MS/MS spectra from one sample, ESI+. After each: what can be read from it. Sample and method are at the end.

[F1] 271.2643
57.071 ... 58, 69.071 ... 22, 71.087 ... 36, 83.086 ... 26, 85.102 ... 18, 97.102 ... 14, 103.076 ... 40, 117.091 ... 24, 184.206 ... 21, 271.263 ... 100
C17H35O2+; most likely C17H34O2 as [M+H]+. No structure assigned. Class: Fatty Acyls. (p = 0.98). Elutes at 2788 s.
Fragment ions: 271.263 C17H35O2+ precursor; 117.091 C6H13O2+; 103.076 C5H11O2+; 97.102 C7H13+; 85.102 C6H13+; 83.086 C6H11+; 71.087 C5H11+; 69.071 C5H9+; 57.071 C4H9+
Ranked candidates for C17H34O2 [M+H]+: Methyl hexadecanoate, CCCCCCCCCCCCCCCC(=O)OC 38%; none of these 62%

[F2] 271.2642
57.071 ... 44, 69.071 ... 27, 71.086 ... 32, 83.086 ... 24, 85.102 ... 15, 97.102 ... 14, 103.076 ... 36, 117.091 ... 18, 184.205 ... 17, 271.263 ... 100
C17H35O2+; most likely C17H34O2 as [M+H]+. No structure assigned. Class: Fatty Acyls. (p = 0.98). Elutes at 2781 s.
Fragment ions: 271.263 C17H35O2+ precursor; 117.091 C6H13O2+; 103.076 C5H11O2+; 97.102 C7H13+; 85.102 C6H13+; 83.086 C6H11+; 71.086 C5H11+; 69.071 C5H9+; 57.071 C4H9+
Ranked candidates for C17H34O2 [M+H]+: Methyl hexadecanoate, CCCCCCCCCCCCCCCC(=O)OC 38%; none of these 62%

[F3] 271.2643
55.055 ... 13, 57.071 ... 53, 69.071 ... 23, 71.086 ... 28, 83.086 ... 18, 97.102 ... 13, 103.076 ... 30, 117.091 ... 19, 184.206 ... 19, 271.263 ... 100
C17H35O2+; most likely C17H34O2 as [M+H]+. No structure assigned. Class: Fatty Acyls. (p = 0.98). Elutes at 2785 s.
Fragment ions: 271.263 C17H35O2+ precursor; 117.091 C6H13O2+; 103.076 C5H11O2+; 97.102 C7H13+; 83.086 C6H11+; 71.086 C5H11+; 69.071 C5H9+; 57.071 C4H9+; 55.055 C4H7+
Ranked candidates for C17H34O2 [M+H]+: Methyl hexadecanoate, CCCCCCCCCCCCCCCC(=O)OC 38%; none of these 62%

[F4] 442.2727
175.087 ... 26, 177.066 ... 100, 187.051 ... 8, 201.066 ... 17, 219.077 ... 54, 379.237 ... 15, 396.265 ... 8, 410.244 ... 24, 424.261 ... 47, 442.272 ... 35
No confident match or formula. Elutes at 2788 s.

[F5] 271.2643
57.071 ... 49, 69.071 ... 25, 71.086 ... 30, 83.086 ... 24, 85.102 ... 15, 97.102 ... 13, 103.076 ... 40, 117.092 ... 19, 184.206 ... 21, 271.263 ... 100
C17H35O2+; most likely C17H34O2 as [M+H]+. No structure assigned. Class: Fatty Acyls. (p = 0.97). Elutes at 2784 s.
Fragment ions: 271.263 C17H35O2+ precursor; 117.092 C6H13O2+; 103.076 C5H11O2+; 97.102 C7H13+; 85.102 C6H13+; 83.086 C6H11+; 71.086 C5H11+; 69.071 C5H9+; 57.071 C4H9+
Ranked candidates for C17H34O2 [M+H]+: Methyl hexadecanoate, CCCCCCCCCCCCCCCC(=O)OC 38%; none of these 62%

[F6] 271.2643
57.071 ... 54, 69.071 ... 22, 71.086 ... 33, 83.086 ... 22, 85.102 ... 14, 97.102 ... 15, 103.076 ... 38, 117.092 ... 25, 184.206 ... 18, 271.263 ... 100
C17H35O2+; most likely C17H34O2 as [M+H]+. No structure assigned. Class: Fatty Acyls. (p = 0.98). Elutes at 2782 s.
Fragment ions: 271.263 C17H35O2+ precursor; 117.092 C6H13O2+; 103.076 C5H11O2+; 97.102 C7H13+; 85.102 C6H13+; 83.086 C6H11+; 71.086 C5H11+; 69.071 C5H9+; 57.071 C4H9+
Ranked candidates for C17H34O2 [M+H]+: Methyl hexadecanoate, CCCCCCCCCCCCCCCC(=O)OC 38%; none of these 62%

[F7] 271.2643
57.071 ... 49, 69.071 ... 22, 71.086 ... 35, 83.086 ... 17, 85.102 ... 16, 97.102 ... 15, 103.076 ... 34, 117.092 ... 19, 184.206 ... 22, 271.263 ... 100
C17H35O2+; most likely C17H34O2 as [M+H]+. No structure assigned. Class: Fatty Acyls. (p = 0.98). Elutes at 2787 s.
Fragment ions: 271.263 C17H35O2+ precursor; 117.092 C6H13O2+; 103.076 C5H11O2+; 97.102 C7H13+; 85.102 C6H13+; 83.086 C6H11+; 71.086 C5H11+; 69.071 C5H9+; 57.071 C4H9+
Ranked candidates for C17H34O2 [M+H]+: Methyl hexadecanoate, CCCCCCCCCCCCCCCC(=O)OC 38%; none of these 62%

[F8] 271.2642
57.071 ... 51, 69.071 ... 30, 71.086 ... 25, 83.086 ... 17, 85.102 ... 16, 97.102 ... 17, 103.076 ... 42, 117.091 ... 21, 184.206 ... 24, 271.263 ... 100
C17H35O2+; most likely C17H34O2 as [M+H]+. No structure assigned. Class: Fatty Acyls. (p = 0.98). Elutes at 2778 s.
Fragment ions: 271.263 C17H35O2+ precursor; 117.091 C6H13O2+; 103.076 C5H11O2+; 97.102 C7H13+; 85.102 C6H13+; 83.086 C6H11+; 71.086 C5H11+; 69.071 C5H9+; 57.071 C4H9+
Ranked candidates for C17H34O2 [M+H]+: Methyl hexadecanoate, CCCCCCCCCCCCCCCC(=O)OC 38%; none of these 62%

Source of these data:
Organism: Streptomyces coelicolor
Mass spectrometer: Diones UltiMate 3000
Preparation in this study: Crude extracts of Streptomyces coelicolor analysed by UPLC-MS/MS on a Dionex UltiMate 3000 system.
Title: Streptomyces data August 2019
Repository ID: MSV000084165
